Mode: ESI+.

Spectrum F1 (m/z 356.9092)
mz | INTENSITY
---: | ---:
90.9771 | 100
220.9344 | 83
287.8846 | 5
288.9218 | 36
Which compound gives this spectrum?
Not annotated. Elutes at 4.1 min.

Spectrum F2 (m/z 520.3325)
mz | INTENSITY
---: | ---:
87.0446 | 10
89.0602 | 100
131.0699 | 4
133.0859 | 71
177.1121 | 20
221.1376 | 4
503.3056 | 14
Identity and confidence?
C22H46O12, seen as [M+NH4]+. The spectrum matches undecaethylene glycol, OCCOCCOCCOCCOCCOCCOCCOCCOCCOCCOCCO (MSI level 2). Elutes at 4.3 min.
Peak formulas, by exact mass: m/z 87.0446 C4H7O2+; m/z 89.0602 C4H9O2+ from *CCOCCO; m/z 131.0699 C6H11O3+; m/z 133.0859 C6H13O3+ from *CCOCCOCCO; m/z 177.1121 C8H17O4+ from *CCOCCOCCOCCO

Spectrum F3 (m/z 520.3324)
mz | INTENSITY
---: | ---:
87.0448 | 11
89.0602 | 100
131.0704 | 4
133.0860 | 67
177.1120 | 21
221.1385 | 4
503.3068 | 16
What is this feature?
Neutral formula C22H46O12 ([M+NH4]+); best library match undecaethylene glycol, SMILES OCCOCCOCCOCCOCCOCCOCCOCCOCCOCCOCCO. Compound class: Organic oxygen compounds / Organooxygen compounds. Elutes at 4.4 min.
Peak formulas, by exact mass: m/z 87.0448 C4H7O2+; m/z 89.0602 C4H9O2+ from *CCOCCO; m/z 131.0704 C6H11O3+; m/z 133.0860 C6H13O3+ from *CCOCCOCCO; m/z 177.1120 C8H17O4+ from *CCOCCOCCOCCO; m/z 221.1385 C10H21O5+ from *CCOCCOCCOCCOCCO; m/z 503.3068 C22H47O12+ (loss of NH3)

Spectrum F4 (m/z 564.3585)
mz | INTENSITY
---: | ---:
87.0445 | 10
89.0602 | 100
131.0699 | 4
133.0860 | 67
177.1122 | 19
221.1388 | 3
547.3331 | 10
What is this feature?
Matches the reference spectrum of dodecaethylene glycol. Formula C24H50O13, ion [M+NH4]+, structure OCCOCCOCCOCCOCCOCCOCCOCCOCCOCCOCCOCCO. Class: Organic oxygen compounds / Organooxygen compounds. Elutes at 4.4 min.
Peak formulas, by exact mass: m/z 87.0445 C4H7O2+; m/z 89.0602 C4H9O2+ from *CCOCCO; m/z 131.0699 C6H11O3+; m/z 133.0860 C6H13O3+ from *CCOCCOCCO; m/z 177.1122 C8H17O4+ from *CCOCCOCCOCCO; m/z 221.1388 C10H21O5+ from *CCOCCOCCOCCOCCO; m/z 547.3331 C24H51O13+ (loss of NH3)

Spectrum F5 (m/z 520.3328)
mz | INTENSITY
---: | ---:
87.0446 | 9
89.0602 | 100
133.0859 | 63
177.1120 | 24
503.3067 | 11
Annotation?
Level 2: undecaethylene glycol | C22H46O12 | [M+NH4]+ | OCCOCCOCCOCCOCCOCCOCCOCCOCCOCCOCCO. Elutes at 4.5 min.
Peak formulas, by exact mass: m/z 87.0446 C4H7O2+; m/z 89.0602 C4H9O2+ from *CCOCCO; m/z 133.0859 C6H13O3+ from *CCOCCOCCO; m/z 177.1120 C8H17O4+ from *CCOCCOCCOCCO; m/z 503.3067 C22H47O12+ (loss of NH3)

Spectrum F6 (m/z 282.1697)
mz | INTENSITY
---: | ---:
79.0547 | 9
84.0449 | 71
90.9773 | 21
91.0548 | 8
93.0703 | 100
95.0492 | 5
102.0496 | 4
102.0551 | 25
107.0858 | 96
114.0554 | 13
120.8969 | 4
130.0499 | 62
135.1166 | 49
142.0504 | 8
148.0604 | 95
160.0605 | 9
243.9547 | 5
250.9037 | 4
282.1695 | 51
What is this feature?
Composition C15H24NO4+; not identified further. Estimated probability 1.00. Elutes at 4.6 min.
Peak formulas, by exact mass: m/z 79.0547 C6H7+; m/z 84.0449 C4H6NO+ (loss of C11H18O3); m/z 91.0548 C7H7+ (loss of C8H17NO4); m/z 93.0703 C7H9+ (loss of C8H15NO4); m/z 95.0492 C6H7O+ (loss of C9H17NO3); m/z 102.0551 C4H8NO2+ (loss of C11H16O2); m/z 107.0858 C8H11+ (loss of C7H13NO4); m/z 114.0554 C5H8NO2+ (loss of C10H16O2); m/z 130.0499 C5H8NO3+ (loss of C10H16O); m/z 135.1166 C10H15+ (loss of C5H9NO4); m/z 142.0504 C6H8NO3+ (loss of C9H16O); m/z 148.0604 C5H10NO4+ (loss of C10H14); m/z 160.0605 C6H10NO4+ (loss of C9H14); m/z 282.1695 C15H24NO4+ (precursor)

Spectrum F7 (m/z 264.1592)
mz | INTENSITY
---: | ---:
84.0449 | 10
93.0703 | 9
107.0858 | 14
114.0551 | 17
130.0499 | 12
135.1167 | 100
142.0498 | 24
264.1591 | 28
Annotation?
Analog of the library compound (CC1=C(CN2CCCC2C(=O)O)C(C)(C)CC=C1); mass difference +13.9793, +O -H2. So [M+H]+ of C15H21NO3. Likely change: CH2 oxidized to a carbonyl. Elutes at 5.4 min.
Peak formulas, by exact mass: m/z 84.0449 C4H6NO+ (loss of C11H16O2); m/z 93.0703 C7H9+ (loss of C8H13NO3); m/z 107.0858 C8H11+ (loss of C7H11NO3); m/z 114.0551 C5H8NO2+ (loss of C10H14O); m/z 130.0499 C5H8NO3+ (loss of C10H14); m/z 135.1167 C10H15+ (loss of C5H7NO3); m/z 142.0498 C6H8NO3+ (loss of C9H14); m/z 264.1591 C15H22NO3+ (precursor)

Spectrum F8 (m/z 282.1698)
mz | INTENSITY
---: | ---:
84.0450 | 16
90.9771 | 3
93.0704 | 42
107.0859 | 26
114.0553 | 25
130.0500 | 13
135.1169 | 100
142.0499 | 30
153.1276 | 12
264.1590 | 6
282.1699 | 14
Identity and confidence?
C15H24NO4+; most likely C15H23NO4 as [M+H]+. No structure assigned. Estimated probability 0.77. Elutes at 5.5 min.
Peak formulas, by exact mass: m/z 84.0450 C4H6NO+ (loss of C11H18O3); m/z 93.0704 C7H9+ (loss of C8H15NO4); m/z 107.0859 C8H11+ (loss of C7H13NO4); m/z 114.0553 C5H8NO2+ (loss of C10H16O2); m/z 130.0500 C5H8NO3+ (loss of C10H16O); m/z 135.1169 C10H15+ (loss of C5H9NO4); m/z 142.0499 C6H8NO3+ (loss of C9H16O); m/z 153.1276 C10H17O+ (loss of C5H7NO3); m/z 282.1699 C15H24NO4+ (precursor)

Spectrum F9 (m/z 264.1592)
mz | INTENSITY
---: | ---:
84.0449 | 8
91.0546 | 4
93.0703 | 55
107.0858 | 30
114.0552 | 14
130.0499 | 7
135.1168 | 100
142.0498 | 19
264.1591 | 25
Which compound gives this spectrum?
Level 3: related to the [M+H]+ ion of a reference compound, CC1=C(CN2CCCC2C(=O)O)C(C)(C)CC=C1, with +O -H2 (+13.9793 Da). Formula C15H21NO3, [M+H]+. The formula is firmer than the structure. Elutes at 5.5 min.
Peak formulas, by exact mass: m/z 84.0449 C4H6NO+ (loss of C11H16O2); m/z 93.0703 C7H9+ (loss of C8H13NO3); m/z 107.0858 C8H11+ (loss of C7H11NO3); m/z 114.0552 C5H8NO2+ (loss of C10H14O); m/z 130.0499 C5H8NO3+ (loss of C10H14); m/z 135.1168 C10H15+ (loss of C5H7NO3); m/z 142.0498 C6H8NO3+ (loss of C9H14); m/z 264.1591 C15H22NO3+ (precursor)

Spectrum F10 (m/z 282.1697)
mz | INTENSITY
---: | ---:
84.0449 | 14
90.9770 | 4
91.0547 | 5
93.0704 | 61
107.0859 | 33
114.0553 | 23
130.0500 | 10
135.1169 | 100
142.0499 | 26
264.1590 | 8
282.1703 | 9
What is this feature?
C15H24NO4+; most likely C15H23NO4 as [M+H]+. No structure assigned. Estimated probability 0.77. Elutes at 5.6 min.
Peak formulas, by exact mass: m/z 84.0449 C4H6NO+ (loss of C11H18O3); m/z 91.0547 C7H7+ (loss of C8H17NO4); m/z 93.0704 C7H9+ (loss of C8H15NO4); m/z 107.0859 C8H11+ (loss of C7H13NO4); m/z 114.0553 C5H8NO2+ (loss of C10H16O2); m/z 130.0500 C5H8NO3+ (loss of C10H16O); m/z 135.1169 C10H15+ (loss of C5H9NO4); m/z 142.0499 C6H8NO3+ (loss of C9H16O); m/z 282.1703 C15H24NO4+ (precursor)

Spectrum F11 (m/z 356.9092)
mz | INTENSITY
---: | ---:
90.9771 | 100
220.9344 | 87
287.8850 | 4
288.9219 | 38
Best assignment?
Unknown. Elutes at 5.7 min.

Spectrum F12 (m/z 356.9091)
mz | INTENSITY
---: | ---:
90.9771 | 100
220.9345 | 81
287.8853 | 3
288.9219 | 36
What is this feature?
Unassigned. Elutes at 6.2 min.

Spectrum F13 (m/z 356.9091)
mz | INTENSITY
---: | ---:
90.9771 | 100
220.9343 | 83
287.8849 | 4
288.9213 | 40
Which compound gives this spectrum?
No confident match or formula. Elutes at 8.4 min.

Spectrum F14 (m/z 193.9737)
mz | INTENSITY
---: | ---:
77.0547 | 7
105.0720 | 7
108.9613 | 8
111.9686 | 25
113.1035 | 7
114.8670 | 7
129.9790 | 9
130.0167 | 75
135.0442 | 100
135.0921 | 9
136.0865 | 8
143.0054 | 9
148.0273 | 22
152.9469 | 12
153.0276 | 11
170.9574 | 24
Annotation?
Unassigned. Elutes at 9.8 min.

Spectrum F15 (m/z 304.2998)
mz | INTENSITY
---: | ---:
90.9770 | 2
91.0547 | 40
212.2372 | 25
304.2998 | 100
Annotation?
Benzododecinium, CCCCCCCCCCCC[N+](C)(C)Cc1ccccc1 or a close isomer (C21H38N, [M]+). Likely class: Benzene and substituted derivatives. Estimated probability 0.97. Elutes at 10.2 min.
Peak formulas, by exact mass: m/z 91.0547 C7H7+; m/z 212.2372 C14H30N+ (loss of C7H8); m/z 304.2998 C21H38N+ (precursor)
Possible structures for C21H38N [M]+ (probability): Benzododecinium, CCCCCCCCCCCC[N+](C)(C)Cc1ccccc1 (0.97); none of these (0.03)

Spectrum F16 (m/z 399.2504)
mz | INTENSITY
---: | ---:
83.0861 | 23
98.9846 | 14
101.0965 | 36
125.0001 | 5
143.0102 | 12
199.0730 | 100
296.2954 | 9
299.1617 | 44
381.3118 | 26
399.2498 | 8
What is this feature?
Tentative: Tri(butoxyethyl)phosphate (C18H39O7P, [M+H]+), CCCCOCCOP(=O)(OCCOCCCC)OCCOCCCC, or a close isomer. Class: Organic acids and derivatives / Organic phosphoric acids and derivatives. Elutes at 10.4 min.
Peak formulas, by exact mass: m/z 83.0861 C6H11+; m/z 98.9846 H4O4P+; m/z 101.0965 C6H13O+; m/z 125.0001 C2H6O4P+; m/z 143.0102 C2H8O5P+; m/z 199.0730 C6H16O5P+; m/z 299.1617 C12H28O6P+ (loss of C6H12O); m/z 399.2498 C18H40O7P+ (precursor)

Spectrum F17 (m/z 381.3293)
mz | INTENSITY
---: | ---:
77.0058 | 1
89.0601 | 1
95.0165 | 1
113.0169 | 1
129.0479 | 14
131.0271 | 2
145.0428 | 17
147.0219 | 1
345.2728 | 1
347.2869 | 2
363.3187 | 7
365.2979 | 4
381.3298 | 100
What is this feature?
No confident match or formula. Elutes at 10.6 min.

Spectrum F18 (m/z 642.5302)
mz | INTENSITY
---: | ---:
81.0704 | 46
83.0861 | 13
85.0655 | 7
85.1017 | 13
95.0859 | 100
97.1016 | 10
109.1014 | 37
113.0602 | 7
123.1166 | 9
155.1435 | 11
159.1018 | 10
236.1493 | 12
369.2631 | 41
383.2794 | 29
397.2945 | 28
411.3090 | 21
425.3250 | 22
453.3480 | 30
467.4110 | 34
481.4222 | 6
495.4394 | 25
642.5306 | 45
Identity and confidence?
DGTS or DGTA betaine lipid; DGTS 27:0; C37H71NO7; [M+H]+. Elutes at 10.9 min.
Peak formulas, by exact mass: m/z 81.0704 C6H9+; m/z 83.0861 C6H11+; m/z 85.0655 C5H9O+; m/z 85.1017 C6H13+; m/z 95.0859 C7H11+; m/z 97.1016 C7H13+; m/z 109.1014 C8H13+; m/z 113.0602 C6H9O2+; m/z 123.1166 C9H15+; m/z 155.1435 C10H19O+; m/z 159.1018 C8H15O3+; m/z 236.1493 C10H22NO5+; m/z 383.2794 C22H39O5+; m/z 467.4110 C29H55O4+ (loss of C8H17NO3); m/z 642.5306 C37H72NO7+ (precursor)

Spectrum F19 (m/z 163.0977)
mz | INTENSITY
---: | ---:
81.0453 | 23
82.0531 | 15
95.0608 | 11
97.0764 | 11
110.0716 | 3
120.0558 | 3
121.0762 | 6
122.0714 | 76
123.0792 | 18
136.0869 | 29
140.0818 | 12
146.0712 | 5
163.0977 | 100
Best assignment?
Composition C8H11N4+; not identified further. Estimated probability 1.00. Elutes at 10.9 min.
Peak formulas, by exact mass: m/z 81.0453 C4H5N2+ (loss of C4H6N2); m/z 95.0608 C5H7N2+ (loss of C3H4N2); m/z 97.0764 C5H9N2+ (loss of C3H2N2); m/z 110.0716 C5H8N3+ (loss of C3H3N); m/z 120.0558 C6H6N3+ (loss of C2H5N); m/z 121.0762 C7H9N2+ (loss of CH2N2); m/z 122.0714 C6H8N3+ (loss of C2H3N); m/z 123.0792 C6H9N3+•; m/z 136.0869 C7H10N3+ (loss of HCN); m/z 146.0712 C8H8N3+ (loss of NH3); m/z 163.0977 C8H11N4+ (precursor)

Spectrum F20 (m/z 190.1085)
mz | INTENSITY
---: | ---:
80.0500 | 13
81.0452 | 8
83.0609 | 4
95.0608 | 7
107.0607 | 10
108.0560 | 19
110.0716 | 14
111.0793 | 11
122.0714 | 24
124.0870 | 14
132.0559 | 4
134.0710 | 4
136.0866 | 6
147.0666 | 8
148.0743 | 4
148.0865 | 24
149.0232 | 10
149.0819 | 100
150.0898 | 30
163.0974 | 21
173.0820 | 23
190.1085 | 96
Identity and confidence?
Composition C9H12N5+; not identified further. Estimated probability 0.99. Elutes at 11.0 min.
Peak formulas, by exact mass: m/z 80.0500 C5H6N+ (loss of C4H6N4); m/z 81.0452 C4H5N2+ (loss of C5H7N3); m/z 95.0608 C5H7N2+ (loss of C4H5N3); m/z 107.0607 C6H7N2+ (loss of C3H5N3); m/z 108.0560 C5H6N3+ (loss of C4H6N2); m/z 110.0716 C5H8N3+ (loss of C4H4N2); m/z 122.0714 C6H8N3+ (loss of C3H4N2); m/z 124.0870 C6H10N3+ (loss of C3H2N2); m/z 132.0559 C7H6N3+ (loss of C2H6N2); m/z 136.0866 C7H10N3+ (loss of C2H2N2); m/z 147.0666 C7H7N4+ (loss of C2H5N); m/z 148.0865 C8H10N3+ (loss of CH2N2); m/z 149.0819 C7H9N4+ (loss of C2H3N); m/z 150.0898 C7H10N4+•; m/z 163.0974 C8H11N4+ (loss of HCN); m/z 173.0820 C9H9N4+ (loss of NH3); m/z 190.1085 C9H12N5+ (precursor)

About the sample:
Mass spectrometer: Q Exactive
Study design: Non-targeted metabolomics of cell extracts from several Pseudo-nitzschia diatom species, compared with standards of domoic acid related compounds. The design compares species, with one extract per species.
Preparation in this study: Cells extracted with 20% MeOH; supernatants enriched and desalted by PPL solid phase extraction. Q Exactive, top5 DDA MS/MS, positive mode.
Method: Q Exactive, positive mode, top5 DDA
Material: standard 7-hydroxy-L-NGG
Run type: standard
Project: Pseudonitzschia Cell Extracts 191228
MassIVE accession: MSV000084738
